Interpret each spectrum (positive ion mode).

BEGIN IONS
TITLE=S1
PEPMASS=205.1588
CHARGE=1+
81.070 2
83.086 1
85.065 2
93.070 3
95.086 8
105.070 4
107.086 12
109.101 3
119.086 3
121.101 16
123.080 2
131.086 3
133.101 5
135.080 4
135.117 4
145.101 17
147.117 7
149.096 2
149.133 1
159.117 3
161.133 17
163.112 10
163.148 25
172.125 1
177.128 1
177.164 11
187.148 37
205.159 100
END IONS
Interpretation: Fragment formulas: 187.148 C14H19+, 163.148 C12H19+, 161.133 C12H17+, 145.101 C11H13+. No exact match. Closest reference: 5-hydroxyculmorin, CC1(C)C(O)CCC2(C)C3C(O)CC2(C)C(O)C31 ([M+H-2H2O]+ 219.1743), shifted by -14.0157 (-CH2). 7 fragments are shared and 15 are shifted. That gives C14H21O+. The link is tentative. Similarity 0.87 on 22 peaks. Observed at 7.4 min.

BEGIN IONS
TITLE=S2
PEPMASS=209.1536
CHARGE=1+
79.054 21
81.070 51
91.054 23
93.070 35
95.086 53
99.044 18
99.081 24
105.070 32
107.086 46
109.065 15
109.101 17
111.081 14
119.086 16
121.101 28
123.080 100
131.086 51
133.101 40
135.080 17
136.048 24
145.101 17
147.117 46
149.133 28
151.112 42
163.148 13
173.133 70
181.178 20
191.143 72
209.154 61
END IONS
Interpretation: Assigned ions: 191.143 C13H19O+, 173.133 C13H17+, 123.080 C8H11O+, 95.086 C7H11+. Ion formula C13H21O2+; adduct and structure open. Observed at 7.4 min.

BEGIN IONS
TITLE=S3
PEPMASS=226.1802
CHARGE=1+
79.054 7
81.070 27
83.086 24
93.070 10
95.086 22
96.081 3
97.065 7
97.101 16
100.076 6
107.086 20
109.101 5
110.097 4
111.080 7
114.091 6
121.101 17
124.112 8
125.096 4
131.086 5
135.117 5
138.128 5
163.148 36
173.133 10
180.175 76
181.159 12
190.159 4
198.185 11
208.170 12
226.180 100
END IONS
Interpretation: Fragments: 180.175 C12H22N+, 163.148 C12H19+, 81.070 C6H9+. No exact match. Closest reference: Brassylic acid, O=C(O)CCCCCCCCCCCC(=O)O ([M+H-H2O]+ 227.1642), shifted by -0.9840 (+HN -O). (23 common, 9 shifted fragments) That gives C13H24NO2+. Suggests O replaced by NH (such as acid to amide). The formula is firmer than the structure. Observed at 7.4 min.

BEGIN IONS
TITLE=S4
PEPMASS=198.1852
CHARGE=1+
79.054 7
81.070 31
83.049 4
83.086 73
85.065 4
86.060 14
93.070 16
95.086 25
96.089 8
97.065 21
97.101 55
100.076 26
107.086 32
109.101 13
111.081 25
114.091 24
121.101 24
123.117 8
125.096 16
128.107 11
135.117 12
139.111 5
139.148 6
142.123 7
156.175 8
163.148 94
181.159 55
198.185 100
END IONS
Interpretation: Main product ions: 181.159 C12H21O+, 163.148 C12H19+, 107.086 C8H11+, 97.101 C7H13+, 83.086 C6H11+, 81.070 C6H9+. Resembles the [M+H-H2O]+ spectrum of 3-hydroxylauric acid (CCCCCCCCCC(O)CC(=O)O, m/z 199.1693); the precursor differs by +HN -O. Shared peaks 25, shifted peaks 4. Ion formula C12H24NO+. Probably O replaced by NH (such as acid to amide); the site is not known. Observed at 7.5 min.

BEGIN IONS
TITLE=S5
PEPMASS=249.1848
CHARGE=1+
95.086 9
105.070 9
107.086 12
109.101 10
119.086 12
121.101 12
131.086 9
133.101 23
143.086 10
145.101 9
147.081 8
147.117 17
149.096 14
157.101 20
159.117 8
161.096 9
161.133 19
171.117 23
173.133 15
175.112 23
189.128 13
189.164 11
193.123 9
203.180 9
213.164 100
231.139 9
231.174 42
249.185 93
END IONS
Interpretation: Main product ions: 231.174 C16H23O+, 213.164 C16H21+, 171.117 C13H15+. Ion formula C16H25O2+; adduct and structure open. Observed at 7.5 min.

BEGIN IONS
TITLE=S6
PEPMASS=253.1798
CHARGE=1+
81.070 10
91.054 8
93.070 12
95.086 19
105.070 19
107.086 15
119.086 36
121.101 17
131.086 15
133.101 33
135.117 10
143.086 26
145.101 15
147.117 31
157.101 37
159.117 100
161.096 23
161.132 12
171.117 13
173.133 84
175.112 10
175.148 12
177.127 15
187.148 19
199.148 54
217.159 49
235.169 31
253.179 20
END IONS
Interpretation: Peaks explained: 199.148 C15H19+, 173.133 C13H17+, 159.117 C12H15+. Ion C15H25O3+, likely [M+H]+ of C15H24O3; structure open. Observed at 7.5 min.

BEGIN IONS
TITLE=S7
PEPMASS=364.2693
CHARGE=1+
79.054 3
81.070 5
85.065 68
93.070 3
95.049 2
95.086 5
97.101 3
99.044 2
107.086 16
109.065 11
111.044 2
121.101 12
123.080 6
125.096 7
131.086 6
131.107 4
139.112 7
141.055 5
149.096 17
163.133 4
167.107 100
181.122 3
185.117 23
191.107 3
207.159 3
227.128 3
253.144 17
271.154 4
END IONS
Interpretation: Peaks explained: 167.107 C10H15O2+, 85.065 C5H9O+. Ion C18H38NO6+, likely [M+NH4]+ of C18H34O6; structure open. Observed at 7.5 min.

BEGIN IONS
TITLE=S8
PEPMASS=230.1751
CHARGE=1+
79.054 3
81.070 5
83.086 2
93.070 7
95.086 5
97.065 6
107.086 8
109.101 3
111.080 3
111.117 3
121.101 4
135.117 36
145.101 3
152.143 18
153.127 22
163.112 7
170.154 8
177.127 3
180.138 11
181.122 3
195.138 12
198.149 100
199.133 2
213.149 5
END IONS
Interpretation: Main product ions: 198.149 C11H20NO2+, 195.138 C12H19O2+, 180.138 C11H18NO+, 153.127 C10H17O+, 152.143 C10H18N+, 135.117 C10H15+. Ion formula C12H24NO3+; adduct and structure open. Observed at 7.5 min.

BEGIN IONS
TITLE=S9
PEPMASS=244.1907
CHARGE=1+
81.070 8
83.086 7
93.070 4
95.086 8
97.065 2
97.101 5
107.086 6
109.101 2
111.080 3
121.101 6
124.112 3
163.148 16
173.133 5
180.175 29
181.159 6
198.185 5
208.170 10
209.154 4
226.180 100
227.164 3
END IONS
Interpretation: Main product ions: 226.180 C13H24NO2+, 180.175 C12H22N+, 163.148 C12H19+. Ion C13H26NO3+, likely [M+H]+ of C13H25NO3; structure open. Likely class: Fatty Acyls. Observed at 7.5 min.
Possible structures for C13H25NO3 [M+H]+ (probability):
  13-amino-13-oxotridecanoic acid, NC(=O)CCCCCCCCCCCC(=O)O (in silico) (0.21)
  something else (0.79)

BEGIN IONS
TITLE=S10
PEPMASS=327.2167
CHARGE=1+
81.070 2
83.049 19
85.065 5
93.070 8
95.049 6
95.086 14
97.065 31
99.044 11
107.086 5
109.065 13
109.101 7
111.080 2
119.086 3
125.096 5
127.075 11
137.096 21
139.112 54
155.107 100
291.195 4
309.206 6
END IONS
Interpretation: Fragments: 155.107 C9H15O2+, 139.112 C9H15O+, 97.065 C6H9O+. Ion formula C18H31O5+; adduct and structure open. Observed at 7.5 min.

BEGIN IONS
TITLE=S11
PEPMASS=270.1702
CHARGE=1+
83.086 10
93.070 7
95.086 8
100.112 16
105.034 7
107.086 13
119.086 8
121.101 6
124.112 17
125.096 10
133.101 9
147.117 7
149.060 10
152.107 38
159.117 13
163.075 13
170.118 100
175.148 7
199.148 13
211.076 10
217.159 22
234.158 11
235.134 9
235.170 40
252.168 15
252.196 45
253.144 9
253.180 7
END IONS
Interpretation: Assigned ions: 170.118 C9H16NO2+, 152.107 C9H14NO+, 124.112 C8H14N+, 100.112 C6H14N+. Ion formula C14H24NO4+; adduct and structure open. Observed at 7.6 min.

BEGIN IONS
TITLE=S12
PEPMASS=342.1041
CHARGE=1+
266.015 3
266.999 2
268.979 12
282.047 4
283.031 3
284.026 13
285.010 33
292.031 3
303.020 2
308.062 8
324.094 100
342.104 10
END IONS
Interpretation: Unknown. Observed at 7.6 min.

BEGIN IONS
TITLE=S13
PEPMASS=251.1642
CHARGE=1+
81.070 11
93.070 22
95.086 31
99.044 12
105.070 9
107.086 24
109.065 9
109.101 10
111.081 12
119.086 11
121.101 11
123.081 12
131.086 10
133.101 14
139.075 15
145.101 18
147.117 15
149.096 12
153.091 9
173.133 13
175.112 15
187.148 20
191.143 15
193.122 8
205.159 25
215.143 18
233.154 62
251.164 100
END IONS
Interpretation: Assigned ions: 233.154 C15H21O2+, 95.086 C7H11+. Ion formula C15H23O3+; adduct and structure open. Observed at 7.6 min.

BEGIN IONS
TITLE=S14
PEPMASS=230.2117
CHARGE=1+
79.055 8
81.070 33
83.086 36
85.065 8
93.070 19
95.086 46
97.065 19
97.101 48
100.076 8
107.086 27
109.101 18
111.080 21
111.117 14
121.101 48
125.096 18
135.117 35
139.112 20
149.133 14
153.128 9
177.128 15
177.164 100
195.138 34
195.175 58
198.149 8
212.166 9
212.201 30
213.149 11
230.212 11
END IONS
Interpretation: Fragment formulas: 195.175 C13H23O+, 177.164 C13H21+, 121.101 C9H13+. Ion formula C13H28NO2+; adduct and structure open. Observed at 7.6 min.

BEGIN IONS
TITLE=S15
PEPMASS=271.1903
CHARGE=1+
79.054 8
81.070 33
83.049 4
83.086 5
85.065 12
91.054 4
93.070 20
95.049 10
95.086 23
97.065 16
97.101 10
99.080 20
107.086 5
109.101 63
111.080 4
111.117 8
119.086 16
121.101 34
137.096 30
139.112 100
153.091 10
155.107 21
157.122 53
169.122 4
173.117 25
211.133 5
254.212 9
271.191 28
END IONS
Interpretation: Fragments: 157.122 C9H17O2+, 139.112 C9H15O+, 137.096 C9H13O+, 121.101 C9H13+, 109.101 C8H13+, 81.070 C6H9+. Ion formula C15H27O4+; adduct and structure open. Observed at 7.7 min.

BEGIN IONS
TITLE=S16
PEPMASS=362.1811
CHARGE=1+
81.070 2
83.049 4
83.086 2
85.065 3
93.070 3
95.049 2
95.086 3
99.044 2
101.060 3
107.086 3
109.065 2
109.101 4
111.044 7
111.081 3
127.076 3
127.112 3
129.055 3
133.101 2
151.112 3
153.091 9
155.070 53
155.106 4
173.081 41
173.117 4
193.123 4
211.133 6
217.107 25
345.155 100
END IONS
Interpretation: Assigned ions: 345.155 C16H25O8+, 217.107 C10H17O5+, 173.081 C8H13O4+, 155.070 C8H11O3+, 153.091 C9H13O2+, 111.044 C6H7O2+. Ion C16H28NO8+, likely [M+NH4]+ of C16H24O8; structure open. Likely class: Carboxylic acids and derivatives. Observed at 7.7 min.
Possible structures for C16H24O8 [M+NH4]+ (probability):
  1,4,11,14-tetraoxacycloicosane-5,10,15,20-tetrone, O=C1CCCCC(=O)OCCOC(=O)CCCCC(=O)OCCO1 (0.43)
  1,6,11,16-tetraoxacycloicosane-2,5,12,15-tetrone, O=C1CCC(=O)OCCCCOC(=O)CCC(=O)OCCCCO1 (0.03)
  something else (0.54)

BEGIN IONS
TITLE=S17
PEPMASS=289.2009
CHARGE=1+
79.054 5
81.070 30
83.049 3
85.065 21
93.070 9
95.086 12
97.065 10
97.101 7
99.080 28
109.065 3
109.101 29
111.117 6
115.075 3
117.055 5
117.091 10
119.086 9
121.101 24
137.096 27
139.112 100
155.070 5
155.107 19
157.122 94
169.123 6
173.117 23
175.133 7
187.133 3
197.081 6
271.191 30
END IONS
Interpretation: Fragment formulas: 271.191 C15H27O4+, 157.122 C9H17O2+, 139.112 C9H15O+, 109.101 C8H13+, 99.080 C6H11O+, 81.070 C6H9+. Ion formula C15H29O5+; adduct and structure open. Observed at 7.7 min.

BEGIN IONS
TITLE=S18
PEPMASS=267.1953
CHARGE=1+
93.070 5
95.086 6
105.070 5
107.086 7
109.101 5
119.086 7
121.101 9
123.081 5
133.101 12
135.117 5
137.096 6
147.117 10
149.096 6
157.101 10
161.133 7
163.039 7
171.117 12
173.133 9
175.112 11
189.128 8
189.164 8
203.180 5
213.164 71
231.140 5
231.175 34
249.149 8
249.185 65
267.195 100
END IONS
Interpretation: Peaks explained: 249.185 C16H25O2+, 213.164 C16H21+. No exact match. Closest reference: aphidicolin, CC1(CO)C(O)CCC2(C)C1CCC1CC3CC12CCC3(O)CO ([M+H-H2O]+ 321.2424), shifted by -54.0470 (-C4H6). 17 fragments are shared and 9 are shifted. That gives C16H27O3+. The scaffold is a hypothesis. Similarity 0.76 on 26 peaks. Observed at 7.7 min.

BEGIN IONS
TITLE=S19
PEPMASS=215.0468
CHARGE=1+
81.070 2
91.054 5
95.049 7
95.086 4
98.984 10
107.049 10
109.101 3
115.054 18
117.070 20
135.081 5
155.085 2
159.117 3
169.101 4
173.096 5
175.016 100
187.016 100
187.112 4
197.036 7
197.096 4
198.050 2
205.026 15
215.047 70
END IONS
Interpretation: Peaks explained: 187.016 C7H8O4P+, 175.016 C6H8O4P+, 117.070 C9H9+. Ion formula C9H12O4P+; adduct and structure open. Observed at 7.7 min.

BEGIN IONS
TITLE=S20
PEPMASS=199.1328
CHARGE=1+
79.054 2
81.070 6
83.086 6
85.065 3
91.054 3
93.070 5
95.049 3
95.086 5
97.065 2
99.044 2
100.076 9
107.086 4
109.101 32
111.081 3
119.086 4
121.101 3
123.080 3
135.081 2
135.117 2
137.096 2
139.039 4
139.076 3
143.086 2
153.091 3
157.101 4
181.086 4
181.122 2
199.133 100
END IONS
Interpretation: Peaks explained: 119.086 C9H11+, 109.101 C8H13+, 95.086 C7H11+, 93.070 C7H9+, 83.086 C6H11+, 81.070 C6H9+. Ion formula C11H19O3+; adduct and structure open. Observed at 7.7 min.

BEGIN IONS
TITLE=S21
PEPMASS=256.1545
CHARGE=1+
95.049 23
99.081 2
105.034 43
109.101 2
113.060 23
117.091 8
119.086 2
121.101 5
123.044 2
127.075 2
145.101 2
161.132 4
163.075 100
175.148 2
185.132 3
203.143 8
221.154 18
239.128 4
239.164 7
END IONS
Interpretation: Fragments: 163.075 C10H11O2+, 105.034 C7H5O+, 95.049 C6H7O+. Ion C13H22NO4+, likely [M+NH4]+ of C13H18O4; structure open. Likely class: Benzene and substituted derivatives. Observed at 7.7 min.
Possible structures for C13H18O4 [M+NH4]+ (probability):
  1-(2-hydroxypropoxy)propan-2-yl benzoate, CC(O)COCC(C)OC(=O)c1ccccc1 (0.08)
  2-(2-hydroxypropoxy)propyl benzoate, CC(O)COC(C)COC(=O)c1ccccc1 (0.05)
  3-(3-hydroxypropoxy)propyl benzoate, O=C(OCCCOCCCO)c1ccccc1 (0.04)
  something else (0.83)

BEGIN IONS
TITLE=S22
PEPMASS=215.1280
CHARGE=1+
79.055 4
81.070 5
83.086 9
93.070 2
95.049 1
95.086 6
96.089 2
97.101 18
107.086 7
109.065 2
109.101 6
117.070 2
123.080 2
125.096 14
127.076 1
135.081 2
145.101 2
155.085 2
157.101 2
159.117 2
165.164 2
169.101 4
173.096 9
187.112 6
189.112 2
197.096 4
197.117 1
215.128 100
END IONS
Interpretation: Fragment formulas: 125.096 C8H13O+, 97.101 C7H13+, 83.086 C6H11+. Ion formula C11H19O4+; adduct and structure open. Observed at 7.8 min.

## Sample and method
Source given for the study: environmental samples
Instrument: Q Exactive
Study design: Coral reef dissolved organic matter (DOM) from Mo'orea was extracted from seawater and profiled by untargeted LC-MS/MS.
Method: Q Exactive LC-MS/MS, PPL extract
Material: seawater DOM (PPL extract)
Setting: coral reef, Mo'orea
Title: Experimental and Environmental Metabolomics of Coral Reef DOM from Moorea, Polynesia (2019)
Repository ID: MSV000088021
